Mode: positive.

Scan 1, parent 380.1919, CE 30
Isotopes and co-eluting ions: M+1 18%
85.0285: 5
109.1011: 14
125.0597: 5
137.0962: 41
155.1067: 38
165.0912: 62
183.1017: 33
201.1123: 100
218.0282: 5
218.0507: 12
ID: C16H30NO9+; most likely C16H26O9 as [M+NH4]+. No structure assigned. (p = 0.99). RT 4.3 min.
Peak formulas, by exact mass: 85.0285: C4H5O2+; 109.1011: C8H13+; 125.0597: C7H9O2+; 137.0962: C9H13O+; 155.1067: C9H15O2+; 165.0912: C10H13O2+; 183.1017: C10H15O3+; 201.1123: C10H17O4+; 218.0507: C4H12NO9+

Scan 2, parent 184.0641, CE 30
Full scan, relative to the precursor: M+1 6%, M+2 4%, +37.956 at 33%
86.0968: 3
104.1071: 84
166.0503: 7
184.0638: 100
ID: Tentative composition C5H14NO4S+. Class: Organic sulfuric acids and derivatives. (p = 0.67). RT 4.3 min.
Peak formulas, by exact mass: 86.0968: C5H12N+ (loss of H2O4S); 104.1071: C5H14NO+ (loss of SO3); 184.0638: precursor
Possible structures for C5H13NO4S [M+H]+ (probability): choline sulfate, C[N+](C)(C)CCOS(=O)(=O)[O-] (0.27); CCCNCCOS(=O)(=O)O (in silico) (0.09); none of these (0.64)

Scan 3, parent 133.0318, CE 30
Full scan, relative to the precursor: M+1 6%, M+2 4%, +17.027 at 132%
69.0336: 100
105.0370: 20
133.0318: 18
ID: Tentative composition C5H9O2S+. (p = 0.81). RT 3.4 min.
Peak formulas, by exact mass: 69.0336: C4H5O+ (loss of CH4OS); 105.0370: C4H9OS+ (loss of CO); 133.0318: precursor

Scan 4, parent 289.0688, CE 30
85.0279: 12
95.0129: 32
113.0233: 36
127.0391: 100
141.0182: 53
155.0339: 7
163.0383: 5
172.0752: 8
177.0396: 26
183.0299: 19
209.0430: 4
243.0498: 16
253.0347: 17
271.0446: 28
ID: C10H18KO7+; most likely C10H18O7 as [M+K]+. No structure assigned. This ion alone may not settle the call. (p = 0.93). RT 4.4 min.
Peak formulas, by exact mass: 85.0279: C4H5O2+; 95.0129: C5H3O2+; 113.0233: C5H5O3+; 127.0391: C6H7O3+; 141.0182: C6H5O4+; 155.0339: C7H7O4+; 163.0383: C9H7O3+; 177.0396: C6H9O6+

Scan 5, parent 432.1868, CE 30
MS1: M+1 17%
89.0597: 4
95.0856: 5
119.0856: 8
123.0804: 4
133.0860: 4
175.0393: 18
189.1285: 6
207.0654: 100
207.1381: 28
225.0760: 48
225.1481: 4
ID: C19H30NO10+; most likely C19H26O10 as [M+NH4]+. No structure assigned. (p = 0.98). RT 3.4 min.
Peak formulas, by exact mass: 89.0597: C4H9O2+; 95.0856: C7H11+; 119.0856: C9H11+; 123.0804: C8H11O+; 133.0860: C6H13O3+; 175.0393: C10H7O3+; 189.1285: C13H17O+; 207.0654: C11H11O4+; 207.1381: C13H19O2+; 225.0760: C11H13O5+; 225.1481: C13H21O3+
Possible structures for C19H26O10 [M+NH4]+ (probability): CCOC1OC(COC(=O)C=Cc2cc(OC)c(O)c(OC)c2)C(O)C(O)C1O (in silico) (0.14); CCOC1OC(CO)C(O)C(O)C1OC(=O)C=Cc1cc(OC)c(O)c(OC)c1 (0.05); none of these (0.81)

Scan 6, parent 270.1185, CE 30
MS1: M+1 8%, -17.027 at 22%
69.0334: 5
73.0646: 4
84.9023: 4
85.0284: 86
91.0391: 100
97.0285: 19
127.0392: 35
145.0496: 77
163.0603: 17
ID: C9H20NO8+; most likely C9H16O8 as [M+NH4]+. No structure assigned. (p = 0.99). RT 4.2 min.
Peak formulas, by exact mass: 69.0334: C4H5O+; 73.0646: C4H9O+; 85.0284: C4H5O2+; 91.0391: C3H7O3+; 97.0285: C5H5O2+; 127.0392: C6H7O3+; 145.0496: C6H9O4+; 163.0603: C6H11O5+

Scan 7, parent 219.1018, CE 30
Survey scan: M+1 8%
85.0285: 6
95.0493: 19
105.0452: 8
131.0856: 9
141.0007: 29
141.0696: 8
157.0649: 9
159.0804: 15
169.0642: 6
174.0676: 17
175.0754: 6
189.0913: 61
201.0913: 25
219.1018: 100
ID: Ion formula C13H15O3+; adduct and structure open. (p = 1.00). RT 4.5 min.
Peak formulas, by exact mass: 85.0285: C4H5O2+; 95.0493: C6H7O+; 131.0856: C10H11+ (loss of C3H4O3); 141.0696: C11H9+ (loss of C2H6O3); 157.0649: C11H9O+ (loss of C2H6O2); 159.0804: C11H11O+ (loss of C2H4O2); 169.0642: C12H9O+ (loss of CH6O2); 174.0676: C11H10O2+•; 175.0754: C11H11O2+ (loss of C2H4O); 189.0913: C12H13O2+ (loss of CH2O); 201.0913: C13H13O2+ (loss of H2O); 219.1018: precursor
Possible structures for C13H16O4 [M+H-H2O]+ (probability): COc1cc(C2OCC3COCC32)ccc1O (0.19); COc1cc(C23COCC2COC3)ccc1O (0.06); none of these (0.75)

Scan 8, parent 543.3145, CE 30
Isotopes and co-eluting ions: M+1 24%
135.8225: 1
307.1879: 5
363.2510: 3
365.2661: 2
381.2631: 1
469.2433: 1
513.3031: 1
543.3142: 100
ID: C26H48NaO10+; most likely C26H48O10 as [M+Na]+. No structure assigned. (p = 0.97). RT 4.4 min.
Peak formulas, by exact mass: 307.1879: C16H28NaO4+; 363.2510: C20H36NaO4+; 365.2661: C20H38NaO4+; 381.2631: C22H37O5+; 513.3031: C25H46NaO9+ (loss of CH2O); 543.3142: precursor

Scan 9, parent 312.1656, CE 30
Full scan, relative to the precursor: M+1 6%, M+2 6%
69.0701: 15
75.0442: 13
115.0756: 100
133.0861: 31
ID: C12H26NO8+; most likely C12H22O8 as [M+NH4]+. No structure assigned. (p = 0.98). RT 4.1 min.
Peak formulas, by exact mass: 69.0701: C5H9+; 75.0442: C3H7O2+; 115.0756: C6H11O2+; 133.0861: C6H13O3+

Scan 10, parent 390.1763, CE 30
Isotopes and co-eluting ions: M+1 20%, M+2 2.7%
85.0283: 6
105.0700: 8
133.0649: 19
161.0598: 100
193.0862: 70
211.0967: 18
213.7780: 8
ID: Level 2: Syringin | C17H24O9 | [M+NH4]+ | COc1cc(C=CCO)cc(OC)c1OC1OC(CO)C(O)C(O)C1O Stereochemistry is not determined. RT 4.4 min.
Peak formulas, by exact mass: 85.0283: C4H5O2+; 105.0700: C8H9+; 133.0649: C9H9O+; 161.0598: C10H9O2+; 193.0862: C11H13O3+; 211.0967: C11H15O4+

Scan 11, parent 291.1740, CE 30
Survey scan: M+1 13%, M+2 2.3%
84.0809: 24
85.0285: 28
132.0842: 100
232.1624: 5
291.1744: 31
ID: C13H27N2O3S+; most likely C13H26N2O3S as [M+H]+. No structure assigned. Class: Carboxylic acids and derivatives. (p = 0.97). RT 4.3 min.
Peak formulas, by exact mass: 84.0809: C5H10N+; 85.0285: C4H5O2+; 132.0842: C6H14NS+; 291.1744: precursor

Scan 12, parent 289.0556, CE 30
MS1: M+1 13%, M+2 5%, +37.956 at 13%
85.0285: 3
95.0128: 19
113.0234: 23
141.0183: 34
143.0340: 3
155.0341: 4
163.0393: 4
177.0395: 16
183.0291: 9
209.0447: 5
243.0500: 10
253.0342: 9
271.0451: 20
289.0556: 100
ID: C11H13O9+; most likely C11H12O9 as [M+H]+. No structure assigned. (p = 0.72). RT 4.2 min.
Peak formulas, by exact mass: 85.0285: C4H5O2+; 95.0128: C5H3O2+; 113.0234: C5H5O3+; 141.0183: C6H5O4+; 143.0340: C6H7O4+; 155.0341: C7H7O4+; 163.0393: C9H7O3+; 177.0395: C6H9O6+; 183.0291: C8H7O5+; 209.0447: C10H9O5+ (loss of CH4O4); 243.0500: C10H11O7+ (loss of CH2O2); 253.0342: C11H9O7+ (loss of 2 H2O); 271.0451: C11H11O8+ (loss of H2O); 289.0556: precursor

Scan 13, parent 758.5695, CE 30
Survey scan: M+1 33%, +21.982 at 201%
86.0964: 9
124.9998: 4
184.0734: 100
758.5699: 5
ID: [M+H]+ of PC 34:2, C42H80NO8P (rule-based lipid annotation). RT 3.6 min.
Peak formulas, by exact mass: 86.0964: C5H12N+; 124.9998: C2H6O4P+; 184.0734: C5H15NO4P+; 758.5699: precursor

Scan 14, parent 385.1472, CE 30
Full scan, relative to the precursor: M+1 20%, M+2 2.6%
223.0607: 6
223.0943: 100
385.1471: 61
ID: C16H26NaO9+; most likely C16H26O9 as [M+Na]+. No structure assigned. (p = 0.99). RT 4.2 min.
Peak formulas, by exact mass: 223.0943: C10H16NaO4+; 385.1471: precursor

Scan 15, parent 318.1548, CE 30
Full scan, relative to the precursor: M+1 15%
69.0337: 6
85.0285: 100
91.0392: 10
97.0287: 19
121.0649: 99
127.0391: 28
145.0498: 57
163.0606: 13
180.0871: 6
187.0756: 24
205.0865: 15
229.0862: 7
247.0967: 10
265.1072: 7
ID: [M+NH4]+, C14H20O7, OCC1OC(OCCc2ccc(O)cc2)C(O)C(O)C1O, Salidroside [level 2] The isomer 2-[4-(2-hydroxyethyl)phenoxy]-6-(hydroxymethyl)oxane-3,4,5-triol (OCCc1ccc(OC2OC(CO)C(O)C(O)C2O)cc1) fits about as well. Belongs to Organooxygen compounds. RT 4.3 min.
Peak formulas, by exact mass: 69.0337: C4H5O+; 85.0285: C4H5O2+; 91.0392: C3H7O3+; 97.0287: C5H5O2+; 121.0649: C8H9O+; 127.0391: C6H7O3+; 145.0498: C6H9O4+; 163.0606: C6H11O5+; 187.0756: C12H11O2+; 205.0865: C12H13O3+; 229.0862: C14H13O3+ (loss of H11NO4); 247.0967: C14H15O4+ (loss of H9NO3)

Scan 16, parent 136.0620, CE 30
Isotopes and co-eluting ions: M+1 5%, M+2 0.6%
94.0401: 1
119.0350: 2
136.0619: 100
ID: Ion formula C5H6N5+; adduct and structure open. (p = 1.00). RT 4.5 min.
Peak formulas, by exact mass: 94.0401: C4H4N3+ (loss of CH2N2); 119.0350: C5H3N4+ (loss of NH3); 136.0619: precursor

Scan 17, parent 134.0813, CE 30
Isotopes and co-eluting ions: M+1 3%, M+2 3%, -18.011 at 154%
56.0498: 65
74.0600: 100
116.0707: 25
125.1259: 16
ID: C5H12NO3+; most likely C5H11NO3 as [M+H]+. No structure assigned. Class: Carboxylic acids and derivatives. (p = 0.97). RT 4.5 min.
Peak formulas, by exact mass: 56.0498: C3H6N+ (loss of C2H6O3); 74.0600: C3H8NO+ (loss of C2H4O2); 116.0707: C5H10NO2+ (loss of H2O)
Possible structures for C5H11NO3 [M+H]+ (probability): methyl (2S)-2-amino-4-hydroxybutanoate, COC(=O)C(N)CCO (in silico) (0.13); methyl (2S,3S)-2-amino-3-hydroxybutanoate, COC(=O)C(N)C(C)O (0.05); none of these (0.82)

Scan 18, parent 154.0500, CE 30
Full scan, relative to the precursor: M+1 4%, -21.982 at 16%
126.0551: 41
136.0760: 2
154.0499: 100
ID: C7H8NO3+; most likely C7H7NO3 as [M+H]+. No structure assigned. Class: Pyridines and derivatives. (p = 0.99). RT 3.8 min.
Peak formulas, by exact mass: 126.0551: C6H8NO2+ (loss of CO); 154.0499: precursor

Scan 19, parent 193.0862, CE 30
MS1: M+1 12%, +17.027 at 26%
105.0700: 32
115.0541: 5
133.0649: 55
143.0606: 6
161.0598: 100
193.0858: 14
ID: Ion formula C11H13O3+; adduct and structure open. Class: Phenols. (p = 1.00). RT 4.3 min.
Peak formulas, by exact mass: 105.0700: C8H9+ (loss of C3H4O3); 115.0541: C9H7+ (loss of C2H6O3); 133.0649: C9H9O+ (loss of C2H4O2); 161.0598: C10H9O2+ (loss of CH4O); 193.0858: precursor

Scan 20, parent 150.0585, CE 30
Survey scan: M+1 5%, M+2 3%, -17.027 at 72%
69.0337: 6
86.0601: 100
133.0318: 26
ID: C5H12NO2S+; most likely C5H11NO2S as [M+H]+. No structure assigned. (p = 0.96). RT 3.4 min.
Peak formulas, by exact mass: 69.0337: C4H5O+ (loss of CH7NOS); 86.0601: C4H8NO+ (loss of CH4OS); 133.0318: C5H9O2S+ (loss of NH3)
Possible structures for C5H11NO2S [M+H]+ (probability): 4-methylsulfinylbutanamide, CS(=O)CCCC(N)=O (0.11); none of these (0.89)

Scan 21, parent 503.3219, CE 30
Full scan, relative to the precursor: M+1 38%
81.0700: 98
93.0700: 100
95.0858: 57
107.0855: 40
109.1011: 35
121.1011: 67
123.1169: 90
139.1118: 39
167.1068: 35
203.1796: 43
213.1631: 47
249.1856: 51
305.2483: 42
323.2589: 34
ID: Ion formula C26H47O9+; adduct and structure open. (p = 0.93). RT 4.4 min.
Peak formulas, by exact mass: 81.0700: C6H9+; 93.0700: C7H9+; 95.0858: C7H11+; 107.0855: C8H11+; 109.1011: C8H13+; 121.1011: C9H13+; 123.1169: C9H15+; 139.1118: C9H15O+; 167.1068: C10H15O2+; 203.1796: C15H23+; 213.1631: C16H21+; 249.1856: C16H25O2+; 305.2483: C20H33O2+; 323.2589: C20H35O3+

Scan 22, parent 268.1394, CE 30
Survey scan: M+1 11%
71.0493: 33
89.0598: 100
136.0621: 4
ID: Ion formula C10H22NO7+; adduct and structure open. (p = 1.00). RT 4.4 min.
Peak formulas, by exact mass: 71.0493: C4H7O+; 89.0598: C4H9O2+

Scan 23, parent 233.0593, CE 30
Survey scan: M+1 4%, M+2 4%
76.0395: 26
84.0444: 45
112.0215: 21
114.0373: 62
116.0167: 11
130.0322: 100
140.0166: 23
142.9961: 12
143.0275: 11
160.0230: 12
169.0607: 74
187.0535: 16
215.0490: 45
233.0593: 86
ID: Ion formula C8H13N2O4S+; adduct and structure open. Class: Carboxylic acids and derivatives. (p = 0.99). RT 3.9 min.
Peak formulas, by exact mass: 76.0395: C2H6NO2+; 84.0444: C4H6NO+; 112.0215: C5H6NS+; 114.0373: C5H8NS+; 116.0167: C4H6NOS+; 130.0322: C5H8NOS+; 140.0166: C6H6NOS+ (loss of C2H7NO3); 143.0275: C5H7N2OS+ (loss of C3H6O3); 169.0607: C7H9N2O3+ (loss of CH4OS); 187.0535: C7H11N2O2S+ (loss of CH2O2); 215.0490: C8H11N2O3S+ (loss of H2O); 233.0593: precursor

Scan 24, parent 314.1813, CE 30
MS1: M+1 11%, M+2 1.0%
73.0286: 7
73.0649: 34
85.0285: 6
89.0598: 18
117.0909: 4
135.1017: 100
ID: Ion formula C12H28NO8+; adduct and structure open. (p = 1.00). RT 4.1 min.
Peak formulas, by exact mass: 73.0286: C3H5O2+; 73.0649: C4H9O+; 85.0285: C4H5O2+; 89.0598: C4H9O2+; 117.0909: C6H13O2+; 135.1017: C6H15O3+

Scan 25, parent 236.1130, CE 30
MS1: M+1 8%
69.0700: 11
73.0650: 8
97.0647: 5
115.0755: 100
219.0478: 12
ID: C9H18NO6+; most likely C9H14O6 as [M+NH4]+. No structure assigned. (p = 0.76). RT 4.3 min.
Peak formulas, by exact mass: 69.0700: C5H9+; 73.0650: C4H9O+; 97.0647: C6H9O+; 115.0755: C6H11O2+

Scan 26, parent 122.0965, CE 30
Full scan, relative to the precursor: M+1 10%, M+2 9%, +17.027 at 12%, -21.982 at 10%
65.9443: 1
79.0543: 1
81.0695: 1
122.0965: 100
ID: Ion formula C8H12N+; adduct and structure open. (p = 0.99). RT 3.6 min.
Peak formulas, by exact mass: 79.0543: C6H7+ (loss of C2H5N); 81.0695: C6H9+ (loss of C2H3N); 122.0965: precursor

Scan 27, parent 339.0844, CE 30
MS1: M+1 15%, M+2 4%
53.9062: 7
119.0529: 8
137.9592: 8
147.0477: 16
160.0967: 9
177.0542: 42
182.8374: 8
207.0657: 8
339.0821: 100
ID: Unassigned. RT 4.3 min.

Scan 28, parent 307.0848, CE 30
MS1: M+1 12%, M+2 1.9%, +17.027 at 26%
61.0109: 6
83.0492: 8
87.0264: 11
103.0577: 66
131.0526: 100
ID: Tentative composition C12H19O7S+. (p = 0.65). RT 3.4 min.
Peak formulas, by exact mass: 61.0109: C2H5S+; 83.0492: C5H7O+; 87.0264: C4H7S+; 103.0577: C5H11S+; 131.0526: C6H11OS+

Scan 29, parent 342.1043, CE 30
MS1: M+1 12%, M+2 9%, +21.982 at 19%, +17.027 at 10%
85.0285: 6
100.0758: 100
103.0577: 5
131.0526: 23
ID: C12H24NO6S2+; most likely C12H23NO6S2 as [M+H]+. No structure assigned. Class: Organooxygen compounds. (p = 0.98). RT 3.5 min.
Peak formulas, by exact mass: 85.0285: C4H5O2+; 100.0758: C5H10NO+; 103.0577: C5H11S+; 131.0526: C6H11OS+
Possible structures for C12H23NO6S2 [M+H]+ (probability): 4-(methylthio)butyldesulfoglucosinolate, CSCCCCC(=NO)SC1OC(CO)C(O)C(O)C1O (0.26); none of these (0.74)

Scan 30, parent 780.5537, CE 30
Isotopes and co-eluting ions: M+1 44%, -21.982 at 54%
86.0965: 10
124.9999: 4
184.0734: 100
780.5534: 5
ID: [M+H]+ of PC 36:5, C44H78NO8P (rule-based lipid annotation). RT 3.6 min.
Peak formulas, by exact mass: 86.0965: C5H12N+; 124.9999: C2H6O4P+; 184.0734: C5H15NO4P+; 780.5534: precursor

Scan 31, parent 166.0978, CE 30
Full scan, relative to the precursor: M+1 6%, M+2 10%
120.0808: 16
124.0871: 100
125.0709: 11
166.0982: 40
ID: C8H12N3O+; most likely C8H11N3O as [M+H]+. No structure assigned. (p = 0.85). RT 4.0 min.
Peak formulas, by exact mass: 124.0871: C6H10N3+ (loss of C2H2O); 125.0709: C6H9N2O+ (loss of C2H3N); 166.0982: precursor

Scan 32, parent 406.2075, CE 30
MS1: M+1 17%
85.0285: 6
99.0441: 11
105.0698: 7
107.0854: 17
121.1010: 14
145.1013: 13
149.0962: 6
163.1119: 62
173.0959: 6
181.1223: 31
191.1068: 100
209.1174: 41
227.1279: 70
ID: C18H32NO9+; most likely C18H28O9 as [M+NH4]+. No structure assigned. (p = 0.99). RT 4.1 min.
Peak formulas, by exact mass: 85.0285: C4H5O2+; 99.0441: C5H7O2+; 105.0698: C8H9+; 107.0854: C8H11+; 121.1010: C9H13+; 145.1013: C11H13+; 149.0962: C10H13O+; 163.1119: C11H15O+; 173.0959: C12H13O+; 181.1223: C11H17O2+; 191.1068: C12H15O2+; 209.1174: C12H17O3+; 227.1279: C12H19O4+
Possible structures for C18H28O9 [M+NH4]+ (probability): 12:4+3O fatty acyl hexoside, O=C(O)CC1CCC(=O)C1CC=CCCOC1OC(CO)C(O)C(O)C1O (0.06); CC=CC(CC1C(=O)CCC1CC(=O)O)OC1OC(CO)C(O)C(O)C1O (0.05); none of these (0.89)

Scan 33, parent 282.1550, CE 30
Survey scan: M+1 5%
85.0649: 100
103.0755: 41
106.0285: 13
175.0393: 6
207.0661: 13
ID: Ion formula C11H24NO7+; adduct and structure open. (p = 1.00). RT 3.8 min.
Peak formulas, by exact mass: 85.0649: C5H9O+; 103.0755: C5H11O2+

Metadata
Source: Arabidopsis thaliana
MS platform: Thermo Q Exactive HF hybrid Orbitrap
Method: HILIC amide, positive mode
Material: plant tissue
Study: Arabidopsis Nit1 knockout metabolomics
